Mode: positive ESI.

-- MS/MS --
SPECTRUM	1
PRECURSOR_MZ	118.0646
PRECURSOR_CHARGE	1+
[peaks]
51.023, 6.0% [C4H3+ (loss of C4H5N)]
52.018, 6.5% [C3H2N+ (loss of C5H6)]
58.064, 52.9%
62.013, 3.2%
62.925, 2.5%
63.023, 16.4% [C5H3+ (loss of C3H5N)]
65.039, 100.0% [C5H5+ (loss of C3H3N)]
67.029, 19.4%
74.921, 8.0%
76.934, 7.6%
77.036, 13.4%
78.035, 3.2%
89.038, 9.2% [C7H5+ (loss of CH3N)]
90.046, 9.9%
91.054, 56.7% [C7H7+ (loss of HCN)]
92.054, 9.3%
94.039, 18.6%
118.061, 3.6%
The ion is C8H8N+. Class: Indoles and derivatives. (p = 1.00). tR 1.4 min.

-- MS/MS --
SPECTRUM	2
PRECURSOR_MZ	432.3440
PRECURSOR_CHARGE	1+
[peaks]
55.057, 6.6%
69.069, 9.3% [C5H9+]
79.055, 6.4% [C6H7+]
81.070, 34.7% [C6H9+]
85.065, 6.1% [C5H9O+]
94.071, 9.5%
98.096, 42.7% [C6H12N+]
107.085, 10.0% [C8H11+]
119.087, 7.5%
120.086, 16.7%
121.059, 8.8%
126.128, 8.3% [C8H16N+]
135.077, 6.7%
176.945, 12.8%
179.156, 10.1%
222.119, 12.1%
316.294, 7.1%
432.346, 100.0% [precursor]
The ion is C27H46NO3+. (p = 0.91). tR 1.7 min.

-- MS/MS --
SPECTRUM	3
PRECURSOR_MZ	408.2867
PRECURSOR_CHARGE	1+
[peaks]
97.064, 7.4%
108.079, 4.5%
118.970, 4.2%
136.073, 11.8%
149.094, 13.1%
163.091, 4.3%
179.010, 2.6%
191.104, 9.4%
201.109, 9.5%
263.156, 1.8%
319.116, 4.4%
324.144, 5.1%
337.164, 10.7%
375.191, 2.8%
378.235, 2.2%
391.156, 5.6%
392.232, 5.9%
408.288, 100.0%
Unknown. tR 1.8 min.

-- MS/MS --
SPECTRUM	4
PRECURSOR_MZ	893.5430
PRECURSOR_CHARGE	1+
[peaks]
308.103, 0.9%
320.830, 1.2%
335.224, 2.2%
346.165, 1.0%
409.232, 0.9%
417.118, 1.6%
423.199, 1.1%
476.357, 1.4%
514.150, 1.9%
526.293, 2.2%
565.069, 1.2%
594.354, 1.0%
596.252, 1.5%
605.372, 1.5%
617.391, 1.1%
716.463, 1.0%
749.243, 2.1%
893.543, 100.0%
No confident match or formula. tR 2.0 min.

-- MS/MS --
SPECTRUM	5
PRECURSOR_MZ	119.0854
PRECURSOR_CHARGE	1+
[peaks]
51.023, 3.5%
65.037, 49.0% [C5H5+ (loss of C4H6)]
65.924, 5.9%
66.041, 4.5%
67.052, 4.4%
77.039, 45.8% [C6H5+ (loss of C3H6)]
78.043, 19.7%
79.056, 14.3%
91.052, 100.0% [C7H7+ (loss of C2H4)]
92.059, 7.7%
93.071, 19.5% [C7H9+ (loss of C2H2)]
94.038, 13.7%
103.053, 30.8% [C8H7+ (loss of CH4)]
104.062, 14.5%
105.064, 12.5%
106.065, 14.2%
117.072, 17.9%
119.082, 25.9%
The ion is C9H11+. Class: Benzene and substituted derivatives. (p = 1.00). tR 2.0 min.

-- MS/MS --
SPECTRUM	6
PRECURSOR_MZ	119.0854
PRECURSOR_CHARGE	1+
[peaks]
51.023, 73.0% [C4H3+ (loss of C5H8)]
53.038, 24.8% [C4H5+ (loss of C5H6)]
55.054, 18.8% [C4H7+ (loss of C5H4)]
58.061, 10.0%
63.023, 12.2% [C5H3+ (loss of C4H8)]
65.038, 100.0% [C5H5+ (loss of C4H6)]
67.028, 16.0%
68.046, 4.7%
77.006, 15.8%
77.038, 97.5% [C6H5+ (loss of C3H6)]
78.044, 71.2%
79.055, 32.5% [C6H7+ (loss of C3H4)]
90.908, 9.5%
91.052, 56.5% [C7H7+ (loss of C2H4)]
103.051, 36.0%
104.058, 14.2%
115.053, 8.3%
The ion is C9H11+. (p = 0.99). tR 2.0 min.

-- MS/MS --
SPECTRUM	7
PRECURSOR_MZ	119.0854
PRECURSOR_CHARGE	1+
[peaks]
50.014, 24.0%
50.023, 4.9%
51.022, 30.9% [C4H3+ (loss of C5H8)]
51.939, 10.7%
52.024, 13.7%
62.930, 14.1%
63.020, 7.6%
64.926, 7.4%
65.039, 70.0% [C5H5+ (loss of C4H6)]
67.028, 32.5%
74.924, 13.8%
77.039, 100.0% [C6H5+ (loss of C3H6)]
78.050, 14.2%
79.052, 34.8% [C6H7+ (loss of C3H4)]
95.060, 2.4%
The ion is C9H11+. (p = 0.99). tR 2.1 min.

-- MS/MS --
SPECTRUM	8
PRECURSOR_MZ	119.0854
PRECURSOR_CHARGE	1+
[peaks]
53.041, 8.7%
55.052, 4.7%
65.039, 21.0% [C5H5+ (loss of C4H6)]
76.023, 2.4%
77.038, 74.7% [C6H5+ (loss of C3H6)]
78.043, 10.2%
79.047, 5.1%
91.054, 100.0% [C7H7+ (loss of C2H4)]
92.059, 11.2%
103.052, 59.9% [C8H7+ (loss of CH4)]
104.060, 49.4%
105.063, 2.6%
115.054, 6.5%
117.067, 27.1%
119.085, 47.5% [precursor]
The ion is C9H11+. Class: Benzene and substituted derivatives. (p = 1.00). tR 2.1 min.

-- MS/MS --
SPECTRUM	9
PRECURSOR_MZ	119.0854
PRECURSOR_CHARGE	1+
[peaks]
51.022, 78.2% [C4H3+ (loss of C5H8)]
52.031, 8.7%
53.038, 5.5% [C4H5+ (loss of C5H6)]
59.073, 5.7%
63.025, 6.4%
65.038, 74.8% [C5H5+ (loss of C4H6)]
77.039, 100.0% [C6H5+ (loss of C3H6)]
78.048, 17.5%
79.052, 9.2%
90.047, 7.0%
91.053, 50.7% [C7H7+ (loss of C2H4)]
102.042, 11.7%
103.054, 26.3% [C8H7+ (loss of CH4)]
104.062, 9.7%
The ion is C9H11+. (p = 0.99). tR 2.1 min.

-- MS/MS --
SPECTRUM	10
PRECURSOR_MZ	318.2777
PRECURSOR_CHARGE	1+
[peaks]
57.072, 1.8%
83.088, 1.1%
91.059, 1.2%
105.072, 1.2%
117.065, 1.1%
131.084, 1.1%
133.063, 1.1%
148.109, 1.1%
170.191, 1.8% [C11H24N+]
173.115, 1.3%
174.127, 1.3%
226.216, 1.2%
300.268, 44.1% [C21H34N+ (loss of H2O)]
301.270, 7.3%
318.280, 100.0% [precursor]
The ion is C21H36NO+. (p = 1.00). tR 2.2 min.

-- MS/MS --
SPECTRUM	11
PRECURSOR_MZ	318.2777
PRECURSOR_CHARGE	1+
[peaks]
69.070, 2.4% [C5H9+]
71.086, 3.2% [C5H11+]
82.065, 6.6% [C5H8N+]
85.103, 2.8%
105.071, 1.7%
109.099, 2.9% [C8H13+]
161.143, 5.8%
170.192, 5.0%
174.950, 5.8%
213.187, 3.9%
226.214, 7.6% [C14H28NO+ (loss of C7H8)]
227.231, 4.5%
258.865, 1.9%
300.271, 48.6% [C21H34N+ (loss of H2O)]
300.747, 1.4%
301.273, 18.0%
318.277, 100.0% [precursor]
The ion is C21H36NO+. (p = 1.00). tR 2.2 min.

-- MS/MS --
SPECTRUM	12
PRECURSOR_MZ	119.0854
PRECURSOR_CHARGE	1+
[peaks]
53.037, 34.3%
63.023, 3.0%
65.039, 13.6% [C5H5+ (loss of C4H6)]
67.029, 33.1%
77.039, 88.7% [C6H5+ (loss of C3H6)]
78.023, 11.5%
78.045, 47.1%
79.053, 22.9% [C6H7+ (loss of C3H4)]
91.054, 100.0% [C7H7+ (loss of C2H4)]
92.054, 13.9%
94.041, 35.4%
103.059, 13.3%
104.059, 12.4%
115.054, 4.1%
117.070, 47.3%
119.083, 42.7%
The ion is C9H11+. (p = 1.00). tR 2.2 min.

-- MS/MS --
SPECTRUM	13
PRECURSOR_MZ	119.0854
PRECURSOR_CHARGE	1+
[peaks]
51.022, 100.0% [C4H3+ (loss of C5H8)]
52.017, 11.3%
52.029, 3.6%
55.053, 11.4% [C4H7+ (loss of C5H4)]
63.020, 5.1%
65.039, 49.2% [C5H5+ (loss of C4H6)]
67.030, 20.9%
77.039, 93.0% [C6H5+ (loss of C3H6)]
89.038, 11.6% [C7H5+ (loss of C2H6)]
91.056, 37.7%
94.038, 4.5%
102.046, 6.4%
103.053, 5.5% [C8H7+ (loss of CH4)]
115.054, 4.3%
The ion is C9H11+. (p = 0.99). tR 2.2 min.

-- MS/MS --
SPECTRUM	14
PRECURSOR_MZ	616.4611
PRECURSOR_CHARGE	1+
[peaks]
57.068, 7.3% [C4H9+]
59.050, 10.2% [C3H7O+]
71.086, 14.3% [C5H11+]
73.063, 8.9% [C4H9O+]
85.100, 9.9% [C6H13+]
86.106, 4.1%
87.046, 5.8%
89.060, 100.0% [C4H9O2+]
131.069, 3.5%
133.085, 15.5% [C6H13O3+]
134.094, 2.6%
304.157, 3.1%
421.223, 2.4%
Ion C30H66NO11+, likely [M+NH4]+ of C30H62O11; structure open. (p = 0.95). tR 2.3 min.
Chance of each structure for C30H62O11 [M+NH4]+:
CCCCCCCCCCOCCOCCOCCOCCOCCOCCOCCOCCOCCOCCO, p=0.46
something else, p=0.54

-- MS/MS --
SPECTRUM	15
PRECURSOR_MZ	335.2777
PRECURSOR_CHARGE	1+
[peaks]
55.054, 13.3% [C4H7+]
57.070, 100.0% [C4H9+]
58.072, 17.6%
71.087, 45.8%
73.065, 6.0% [C4H9O+]
81.074, 4.1%
83.084, 6.3% [C6H11+]
85.102, 18.4% [C6H13+]
87.043, 6.4% [C4H7O2+]
89.061, 24.0%
91.055, 2.9%
223.245, 4.8%
Ion C18H39O5+, likely [M+H]+ of C18H38O5; structure open. Class: Organooxygen compounds. (p = 0.97). tR 2.4 min.
Chance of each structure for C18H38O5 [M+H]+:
2-[2-[2-(2-decoxyethoxy)ethoxy]ethoxy]ethanol, CCCCCCCCCCOCCOCCOCCOCCO, p=0.46
2-[2-[2-[2-(3-methylnonoxy)ethoxy]ethoxy]ethoxy]ethanol, CCCCCCC(C)CCOCCOCCOCCOCCO, p=0.06
something else, p=0.48

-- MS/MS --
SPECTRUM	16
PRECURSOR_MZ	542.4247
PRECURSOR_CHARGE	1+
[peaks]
57.070, 1.7% [C4H9+]
89.058, 7.9% [C4H9O2+]
133.085, 7.3% [C6H13O3+]
135.087, 2.4%
177.110, 5.9% [C8H17O4+]
221.133, 2.1% [C17H17+]
239.140, 4.1% [C17H19O+]
244.236, 2.5%
265.153, 3.0%
266.209, 1.9% [C16H28NO2+]
279.165, 5.4%
280.165, 5.4%
305.271, 2.9%
309.180, 1.6%
525.397, 23.0% [C27H57O9+ (loss of NH3)]
526.405, 6.5%
527.405, 4.3%
542.422, 100.0% [precursor]
The ion is C27H60NO9+. Class: Organooxygen compounds. (p = 0.96). tR 2.5 min.

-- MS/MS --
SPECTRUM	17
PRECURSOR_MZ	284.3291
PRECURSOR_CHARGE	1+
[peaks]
57.070, 17.3% [C4H9+]
58.066, 5.6% [C3H8N+]
60.081, 100.0% [C3H10N+]
69.070, 10.2% [C5H9+]
71.084, 8.8% [C5H11+]
95.088, 11.2%
119.086, 4.6%
175.073, 4.9%
185.129, 4.1%
187.127, 4.1%
Ion C19H42N+, likely [M]+ of C19H42N; structure open. Class: Organonitrogen compounds. (p = 0.97). tR 2.9 min.
Chance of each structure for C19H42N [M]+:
cetrimonium, CCCCCCCCCCCCCCCC[N+](C)(C)C, p=0.17
something else, p=0.83

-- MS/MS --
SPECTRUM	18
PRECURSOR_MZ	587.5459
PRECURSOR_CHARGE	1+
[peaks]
155.180, 3.7% [C11H23+]
191.108, 0.7%
411.421, 0.9% [C27H55O2+]
584.654, 1.2%
584.742, 1.2%
587.548, 100.0% [precursor]
Ion C36H72N2NaO2+, likely [M+Na]+ of C36H72N2O2; structure open. Another ion of the same compound would help confirm this. (p = 0.91). tR 3.1 min.

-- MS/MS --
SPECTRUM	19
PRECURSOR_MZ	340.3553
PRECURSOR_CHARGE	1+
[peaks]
57.070, 8.9% [C4H9+]
71.083, 0.9%
74.061, 3.1% [C3H8NO+]
74.095, 0.9% [C4H12N+]
85.061, 4.5%
85.101, 1.5% [C6H13+]
88.073, 4.8%
102.090, 3.4% [C5H12NO+]
145.140, 2.2%
200.199, 1.2% [C12H26NO+]
237.145, 1.2%
270.269, 0.7%
284.292, 16.4% [C18H38NO+ (loss of C4H8)]
285.300, 5.7%
286.289, 2.3%
325.798, 1.1%
340.358, 100.0% [precursor]
Ion C22H46NO+, likely [M+H]+ of C22H45NO; structure open. (p = 0.95). tR 3.2 min.

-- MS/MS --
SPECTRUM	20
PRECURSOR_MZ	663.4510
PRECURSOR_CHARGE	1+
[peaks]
439.206, 5.3% [C26H32O4P+]
441.073, 2.0%
495.263, 31.1% [C30H40O4P+]
496.270, 6.3%
497.269, 3.8%
534.614, 2.1%
551.329, 62.7% [C34H48O4P+]
552.336, 12.8%
553.336, 3.2%
607.393, 98.1% [C38H56O4P+ (loss of C4H8)]
608.391, 56.8%
609.400, 6.6% [C38H58O4P+ (loss of C4H6)]
663.457, 100.0% [precursor]
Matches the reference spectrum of Tris(2,4-di-tert-butylphenyl)phosphate. Formula C42H63O4P, ion [M+H]+, structure CC(C)(C)c1ccc(OP(=O)(Oc2ccc(C(C)(C)C)cc2C(C)(C)C)Oc2ccc(C(C)(C)C)cc2C(C)(C)C)c(C(C)(C)C)c1. tR 3.7 min.

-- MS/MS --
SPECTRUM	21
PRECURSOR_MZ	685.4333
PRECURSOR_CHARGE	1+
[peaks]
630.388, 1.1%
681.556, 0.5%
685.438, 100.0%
Ion C42H63NaO4P+, likely [M+Na]+ of C42H63O4P; structure open. Another ion of the same compound would help confirm this. (p = 0.90). tR 3.8 min.

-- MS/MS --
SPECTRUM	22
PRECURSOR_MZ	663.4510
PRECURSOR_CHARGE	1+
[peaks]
57.070, 15.8%
251.044, 3.0%
327.075, 9.3% [C18H16O4P+]
352.045, 2.3%
383.141, 18.6% [C22H24O4P+]
384.146, 6.4%
439.199, 47.6%
440.206, 20.4%
441.216, 3.4%
495.212, 2.8%
495.263, 100.0% [C30H40O4P+]
496.270, 39.5%
497.278, 5.6% [C30H42O4P+]
551.326, 11.3% [C34H48O4P+]
552.333, 14.8%
607.383, 2.4%
608.393, 2.3%
[M+H]+ of C42H63O4P. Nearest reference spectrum Tris(2,4-di-tert-butylphenyl)phosphate, CC(C)(C)c1ccc(OP(=O)(Oc2ccc(C(C)(C)C)cc2C(C)(C)C)Oc2ccc(C(C)(C)C)cc2C(C)(C)C)c(C(C)(C)C)c1; the fit is partial, so an isomer is as likely. (Organic phosphoric acids and derivatives). tR 3.8 min.

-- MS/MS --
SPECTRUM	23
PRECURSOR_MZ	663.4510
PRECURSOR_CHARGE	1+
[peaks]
55.056, 4.4%
57.070, 41.0%
73.033, 4.5%
327.080, 4.8%
345.159, 7.1%
383.139, 16.7% [C22H24O4P+]
384.142, 6.9%
439.202, 41.5% [C26H32O4P+]
440.204, 10.9%
495.267, 100.0% [C30H40O4P+]
496.272, 48.5%
497.268, 9.8%
551.327, 79.1% [C34H48O4P+]
552.327, 30.5%
553.333, 10.1%
554.333, 5.7%
607.396, 16.5%
608.390, 12.9%
Level 2: Tris(2,4-di-tert-butylphenyl)phosphate | C42H63O4P | [M+H]+ | CC(C)(C)c1ccc(OP(=O)(Oc2ccc(C(C)(C)C)cc2C(C)(C)C)Oc2ccc(C(C)(C)C)cc2C(C)(C)C)c(C(C)(C)C)c1. Class: Organic acids and derivatives / Organic phosphoric acids and derivatives. tR 3.9 min.

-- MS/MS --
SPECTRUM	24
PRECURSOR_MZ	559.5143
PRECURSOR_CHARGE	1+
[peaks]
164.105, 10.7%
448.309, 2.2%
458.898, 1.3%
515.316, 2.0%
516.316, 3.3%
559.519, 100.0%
Ion C34H68N2NaO2+, likely [M+Na]+ of C34H68N2O2; structure open. Another ion of the same compound would help confirm this. (p = 0.93). tR 3.9 min.

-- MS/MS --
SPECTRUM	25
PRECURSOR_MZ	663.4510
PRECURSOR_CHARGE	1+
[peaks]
57.071, 2.1%
271.098, 1.3%
309.287, 1.4%
383.138, 1.1% [C22H24O4P+]
439.203, 5.4% [C26H32O4P+]
492.772, 1.5%
495.269, 16.5% [C30H40O4P+]
495.941, 1.7%
496.267, 9.1%
551.328, 36.6% [C34H48O4P+]
552.337, 7.4%
553.349, 3.2%
607.393, 56.9% [C38H56O4P+ (loss of C4H8)]
608.393, 32.0%
608.641, 1.3%
609.394, 11.2%
610.409, 1.5%
663.454, 100.0% [precursor]
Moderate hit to Tris(2,4-di-tert-butylphenyl)phosphate, CC(C)(C)c1ccc(OP(=O)(Oc2ccc(C(C)(C)C)cc2C(C)(C)C)Oc2ccc(C(C)(C)C)cc2C(C)(C)C)c(C(C)(C)C)c1; C42H63O4P as [M+H]+. The formula is firmer than the structure. (Organic acids and derivatives > Organic phosphoric acids and derivatives). tR 3.9 min.

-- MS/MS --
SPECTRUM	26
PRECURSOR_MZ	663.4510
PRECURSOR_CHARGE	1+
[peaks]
57.068, 13.5%
327.072, 2.4%
355.232, 4.2%
383.138, 3.4% [C22H24O4P+]
439.200, 7.5% [C26H32O4P+]
440.203, 3.3%
495.264, 36.1% [C30H40O4P+]
496.261, 15.1%
549.612, 2.2%
551.326, 74.3% [C34H48O4P+]
552.331, 21.5%
571.633, 2.8%
607.393, 100.0% [C38H56O4P+ (loss of C4H8)]
607.480, 3.1%
608.396, 44.8%
609.391, 14.2%
610.391, 7.4%
663.454, 84.4% [precursor]
Level 3: C42H63O4P | [M+H]+ | Tris(2,4-di-tert-butylphenyl)phosphate or isomer | CC(C)(C)c1ccc(OP(=O)(Oc2ccc(C(C)(C)C)cc2C(C)(C)C)Oc2ccc(C(C)(C)C)cc2C(C)(C)C)c(C(C)(C)C)c1. Belongs to Organic acids and derivatives / Organic phosphoric acids and derivatives. tR 3.9 min.

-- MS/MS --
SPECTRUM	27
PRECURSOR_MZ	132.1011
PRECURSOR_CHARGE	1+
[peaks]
60.081, 18.4% [C3H10N+ (loss of C3H4O2)]
61.082, 3.1%
73.028, 74.2% [C3H5O2+ (loss of C3H9N)]
74.031, 7.7%
86.094, 2.5%
104.105, 3.3% [C5H14NO+ (loss of CO)]
108.076, 1.8%
132.102, 100.0% [precursor]
The ion is C6H14NO2+. (p = 1.00). tR 4.0 min.
Chance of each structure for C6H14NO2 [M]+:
2-formyloxyethyl(trimethyl)azanium, C[N+](C)(C)CCOC=O, p=0.46
something else, p=0.54

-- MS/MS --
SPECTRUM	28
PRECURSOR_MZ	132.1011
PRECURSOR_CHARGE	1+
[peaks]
53.939, 2.9%
55.019, 5.1% [C3H3O+ (loss of C3H11NO)]
58.065, 82.6% [C3H8N+ (loss of C3H6O2)]
59.074, 76.8%
60.080, 18.6%
62.930, 7.7%
64.929, 8.7%
73.029, 22.6% [C3H5O2+ (loss of C3H9N)]
75.032, 6.1%
78.041, 7.0%
79.941, 24.2%
107.947, 2.7%
116.070, 8.5% [C5H10NO2+ (loss of CH4)]
117.054, 5.9%
132.101, 100.0% [precursor]
The ion is C6H14NO2+. Class: Organonitrogen compounds. (p = 1.00). tR 4.1 min.
Chance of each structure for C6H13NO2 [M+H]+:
Beta-alanine betaine, C[N+](C)(C)CCC(=O)[O-], p=0.51
something else, p=0.49

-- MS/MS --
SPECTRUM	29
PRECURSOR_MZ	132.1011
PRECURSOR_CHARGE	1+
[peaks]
53.037, 2.4%
58.066, 96.4% [C3H8N+ (loss of C3H6O2)]
59.073, 62.9%
60.081, 21.4% [C3H10N+ (loss of C3H4O2)]
63.927, 5.2%
64.926, 3.9%
66.035, 2.9%
73.028, 27.3% [C3H5O2+ (loss of C3H9N)]
79.942, 12.7%
92.901, 7.5%
103.955, 3.8%
107.058, 4.4%
107.929, 2.5%
132.102, 100.0% [precursor]
The ion is C6H14NO2+. (p = 1.00). tR 4.2 min.
Chance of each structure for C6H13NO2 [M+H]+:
Beta-alanine betaine, C[N+](C)(C)CCC(=O)[O-], p=0.52
something else, p=0.48

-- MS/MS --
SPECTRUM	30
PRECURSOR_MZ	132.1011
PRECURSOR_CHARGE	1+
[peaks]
53.939, 7.5%
58.066, 100.0% [C3H8N+ (loss of C3H6O2)]
59.074, 96.0%
60.080, 39.1%
64.930, 6.6%
73.029, 26.7% [C3H5O2+ (loss of C3H9N)]
77.037, 3.6%
79.942, 16.7%
107.055, 2.5%
108.052, 2.4%
116.068, 3.5%
132.102, 91.6% [precursor]
The ion is C6H14NO2+. (p = 1.00). tR 4.2 min.
Chance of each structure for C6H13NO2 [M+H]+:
Beta-alanine betaine, C[N+](C)(C)CCC(=O)[O-], p=0.52
something else, p=0.48

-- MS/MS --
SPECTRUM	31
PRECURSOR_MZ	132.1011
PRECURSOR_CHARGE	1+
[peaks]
53.938, 7.4%
58.067, 72.4% [C3H8N+ (loss of C3H6O2)]
59.074, 100.0%
60.083, 22.0%
64.929, 4.1%
73.028, 53.2% [C3H5O2+ (loss of C3H9N)]
75.940, 3.5%
79.941, 7.4%
81.074, 2.9%
81.947, 4.3%
90.903, 5.3%
105.068, 4.7%
107.054, 4.2%
132.103, 98.2% [precursor]
The ion is C6H14NO2+. Class: Organonitrogen compounds. (p = 1.00). tR 4.5 min.
Chance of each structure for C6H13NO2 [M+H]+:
Beta-alanine betaine, C[N+](C)(C)CCC(=O)[O-], p=0.52
something else, p=0.48

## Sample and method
Organism or sample type: Antarctic bacteria
Mass spectrometer: Agilent QTOF
Run details: treatment: sodium nitroprusside (SNP)
Study: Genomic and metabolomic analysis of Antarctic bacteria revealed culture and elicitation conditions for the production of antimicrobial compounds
Tags: Metabolome, Antarctic, Bacteria
